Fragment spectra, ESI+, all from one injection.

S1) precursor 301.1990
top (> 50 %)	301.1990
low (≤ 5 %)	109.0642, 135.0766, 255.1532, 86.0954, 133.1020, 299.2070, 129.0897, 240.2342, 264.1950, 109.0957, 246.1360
Unassigned. It comes off at 11.0 min.

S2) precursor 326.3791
top (> 50 %)	326.3778 [C22H48N+ (precursor)]
high (20–50 %)	186.2214 [C12H28N+ loss of C10H20]
low (≤ 5 %)	129.0714, 184.2061 [C12H26N+ loss of C10H22], 157.0891, 245.1115, 185.2077, 195.0625, 266.1222, 188.2304, 167.0291, 229.1164, 141.0701, 308.1776
Didecyl-dimethylammonium, CCCCCCCCCC[N+](C)(C)CCCCCCCCCC or a close isomer (C22H48N, [M]+). Likely class: Organonitrogen compounds. It comes off at 11.9 min.
Possible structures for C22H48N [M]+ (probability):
Didecyl-dimethylammonium, CCCCCCCCCC[N+](C)(C)CCCCCCCCCC, p=47%
other, p=53%

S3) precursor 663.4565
top (> 50 %)	495.2655 [C30H40O4P+ loss of C12H24], 551.3299 [C34H48O4P+ loss of C8H16]
high (20–50 %)	607.3890 [C38H56O4P+ loss of C4H8], 496.2693, 663.4525 [C42H64O4P+ (precursor)], 608.3943
mid (5–20 %)	439.1997, 552.3252, 497.2756, 383.1388 [C22H24O4P+], 661.4913, 553.3505
low (≤ 5 %)	186.2182, 607.4437
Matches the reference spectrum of Tris(2,4-di-tert-butylphenyl)phosphate. Formula C42H63O4P, ion [M+H]+, structure CC(C)(C)c1ccc(OP(=O)(Oc2ccc(C(C)(C)C)cc2C(C)(C)C)Oc2ccc(C(C)(C)C)cc2C(C)(C)C)c(C(C)(C)C)c1. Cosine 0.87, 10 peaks. It comes off at 12.0 min.

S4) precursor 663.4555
top (> 50 %)	495.2659 [C30H40O4P+ loss of C12H24], 551.3289 [C34H48O4P+ loss of C8H16]
high (20–50 %)	607.3918 [C38H56O4P+ loss of C4H8], 496.2705, 439.2042 [C26H32O4P+], 552.3322, 663.4548 [C42H64O4P+ (precursor)]
mid (5–20 %)	608.3987 [C38H57O4P+•], 440.2100, 497.2771, 553.3320, 383.1414 [C22H24O4P+]
low (≤ 5 %)	609.4005, 363.1720
Level 2: Tris(2,4-di-tert-butylphenyl)phosphate | C42H63O4P | [M+H]+ | CC(C)(C)c1ccc(OP(=O)(Oc2ccc(C(C)(C)C)cc2C(C)(C)C)Oc2ccc(C(C)(C)C)cc2C(C)(C)C)c(C(C)(C)C)c1. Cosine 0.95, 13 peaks. It comes off at 12.1 min.

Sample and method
Mass spectrometer: impact
Study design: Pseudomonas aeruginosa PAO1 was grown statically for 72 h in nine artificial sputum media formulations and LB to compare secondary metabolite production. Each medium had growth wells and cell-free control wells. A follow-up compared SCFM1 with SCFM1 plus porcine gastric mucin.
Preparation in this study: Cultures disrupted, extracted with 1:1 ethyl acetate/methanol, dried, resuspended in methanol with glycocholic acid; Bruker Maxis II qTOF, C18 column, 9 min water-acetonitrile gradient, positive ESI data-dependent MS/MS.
Time: 72 h
Setting: static 24-well plate, 37 C
Run type: medium control
Medium: LB
Study: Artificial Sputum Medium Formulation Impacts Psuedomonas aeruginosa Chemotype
